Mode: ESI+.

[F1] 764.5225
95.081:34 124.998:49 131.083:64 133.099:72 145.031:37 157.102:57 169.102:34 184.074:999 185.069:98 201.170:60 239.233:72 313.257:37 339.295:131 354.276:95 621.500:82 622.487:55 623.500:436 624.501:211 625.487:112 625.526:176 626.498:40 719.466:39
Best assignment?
The ion is C43H75NO8P+. Estimated probability 0.95. RT = 6.9 min.
Fragment ions: 625.487 C40H65O5+; 621.500 C38H70O4P+; 184.074 C5H15NO4P+; 157.102 C12H13+

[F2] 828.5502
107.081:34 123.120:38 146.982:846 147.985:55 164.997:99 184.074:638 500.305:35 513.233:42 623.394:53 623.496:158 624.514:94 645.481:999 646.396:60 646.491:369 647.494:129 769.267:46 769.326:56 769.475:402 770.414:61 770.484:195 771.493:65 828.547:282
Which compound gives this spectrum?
The ion is C46H80NNaO8P+. Likely class: Glycerophospholipids. Estimated probability 0.98. RT = 7.0 min.
Fragment ions: 828.547 C46H80NNaO8P+ (precursor); 771.493 C43H73NaO8P+ (loss of C3H7N); 769.475 C43H71NaO8P+ (loss of C3H9N)

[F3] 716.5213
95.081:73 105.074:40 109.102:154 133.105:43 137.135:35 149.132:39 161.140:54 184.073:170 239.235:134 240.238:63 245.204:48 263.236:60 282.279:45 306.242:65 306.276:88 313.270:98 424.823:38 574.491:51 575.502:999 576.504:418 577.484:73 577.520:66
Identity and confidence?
The ion is C39H75NO8P+. Likely class: Glycerophospholipids. Estimated probability 1.00. RT = 7.2 min.
Fragment ions: 577.520 C37H69O4+; 577.484 C36H65O5+; 575.502 C37H67O4+; 574.491 C33H69NO4P+; 306.276 C20H36NO+; 306.242 C19H32NO2+; 282.279 C18H36NO+; 263.236 C18H31O+; 239.235 C16H31O+; 184.073 C5H15NO4P+; 109.102 C8H13+

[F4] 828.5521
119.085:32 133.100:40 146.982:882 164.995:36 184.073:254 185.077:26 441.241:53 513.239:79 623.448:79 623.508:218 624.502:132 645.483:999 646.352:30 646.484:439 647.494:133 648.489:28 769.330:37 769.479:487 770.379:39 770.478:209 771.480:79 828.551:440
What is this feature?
The ion is C46H80NNaO8P+. Likely class: Glycerophospholipids. Estimated probability 0.98. RT = 7.3 min.
Fragment ions: 828.551 C46H80NNaO8P+ (precursor); 770.478 C42H70NNaO8P+ (loss of C4H10); 769.479 C43H71NaO8P+ (loss of C3H9N); 513.239 C27H39NaO6P+; 146.982 C2H5NaO4P+

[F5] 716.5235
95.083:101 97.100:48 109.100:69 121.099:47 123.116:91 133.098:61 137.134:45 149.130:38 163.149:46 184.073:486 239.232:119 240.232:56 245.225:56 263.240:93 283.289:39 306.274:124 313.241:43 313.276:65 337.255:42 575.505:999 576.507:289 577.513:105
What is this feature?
The ion is C39H75NO8P+. Likely class: Glycerophospholipids. Estimated probability 1.00. RT = 7.7 min.
Fragment ions: 575.505 C37H67O4+; 245.225 C18H29+; 240.232 C15H30NO+; 184.073 C5H15NO4P+; 163.149 C12H19+; 137.134 C10H17+; 123.116 C9H15+; 109.100 C8H13+; 97.100 C7H13+

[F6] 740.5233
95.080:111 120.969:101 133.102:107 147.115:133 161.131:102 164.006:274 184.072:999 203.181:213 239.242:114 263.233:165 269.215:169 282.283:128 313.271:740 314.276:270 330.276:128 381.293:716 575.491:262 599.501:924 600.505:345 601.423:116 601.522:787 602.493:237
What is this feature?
The ion is C41H75NO8P+. Likely class: Glycerophospholipids. Estimated probability 0.98. RT = 7.7 min.
Fragment ions: 601.522 C39H69O4+; 601.423 C33H62O7P+; 599.501 C39H67O4+; 313.271 C19H37O3+; 203.181 C15H23+; 184.072 C5H15NO4P+; 133.102 C10H13+; 120.969 C2H2O4P+

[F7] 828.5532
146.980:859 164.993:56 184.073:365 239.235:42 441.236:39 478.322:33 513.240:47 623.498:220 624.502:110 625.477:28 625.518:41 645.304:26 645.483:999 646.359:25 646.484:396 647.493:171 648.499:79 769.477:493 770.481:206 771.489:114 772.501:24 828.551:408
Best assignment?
The ion is C46H80NNaO8P+. Likely class: Glycerophospholipids. Estimated probability 0.98. RT = 7.8 min.
Fragment ions: 828.551 C46H80NNaO8P+ (precursor); 771.489 C43H73NaO8P+ (loss of C3H7N); 769.477 C43H71NaO8P+ (loss of C3H9N); 239.235 C16H31O+

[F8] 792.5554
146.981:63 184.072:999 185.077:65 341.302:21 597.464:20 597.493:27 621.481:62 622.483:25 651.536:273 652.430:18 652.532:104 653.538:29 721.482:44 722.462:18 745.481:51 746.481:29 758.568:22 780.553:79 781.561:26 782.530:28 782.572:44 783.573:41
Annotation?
The ion is C45H79NO8P+. Likely class: Glycerophospholipids. Estimated probability 0.97. RT = 8.0 min.
Fragment ions: 721.482 C41H70O8P+ (loss of C4H9N); 651.536 C43H71O4+; 621.481 C34H70O7P+; 184.072 C5H15NO4P+

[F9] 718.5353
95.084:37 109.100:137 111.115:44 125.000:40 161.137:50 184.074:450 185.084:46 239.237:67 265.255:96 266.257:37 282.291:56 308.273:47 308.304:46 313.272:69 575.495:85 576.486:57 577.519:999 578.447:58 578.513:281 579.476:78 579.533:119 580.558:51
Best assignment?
The ion is C39H77NO8P+. Estimated probability 1.00. RT = 8.5 min.
Fragment ions: 579.533 C37H71O4+; 579.476 C32H68O6P+; 578.513 C36H68NO4+; 577.519 C37H69O4+; 313.272 C19H37O3+; 265.255 C18H33O+; 239.237 C16H31O+; 125.000 C2H6O4P+; 111.115 C8H15+; 109.100 C8H13+

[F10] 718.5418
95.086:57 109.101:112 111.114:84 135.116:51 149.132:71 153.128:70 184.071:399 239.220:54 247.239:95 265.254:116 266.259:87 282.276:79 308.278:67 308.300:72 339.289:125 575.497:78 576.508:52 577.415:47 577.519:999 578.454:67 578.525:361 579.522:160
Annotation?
The ion is C39H77NO8P+. Likely class: Glycerophospholipids. Estimated probability 1.00. RT = 8.5 min.
Fragment ions: 578.454 C31H65NO6P+; 577.519 C37H69O4+; 576.508 C33H71NO4P+; 339.289 C21H39O3+; 282.276 C18H36NO+; 265.254 C18H33O+; 184.071 C5H15NO4P+; 153.128 C10H17O+; 149.132 C11H17+; 135.116 C10H15+; 109.101 C8H13+; 95.086 C7H11+

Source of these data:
Source given for the study: animalia
MS platform: maXis
Preparation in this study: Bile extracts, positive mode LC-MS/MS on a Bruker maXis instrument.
Method: positive mode LC-MS/MS, maXis
Material: bile
Dataset: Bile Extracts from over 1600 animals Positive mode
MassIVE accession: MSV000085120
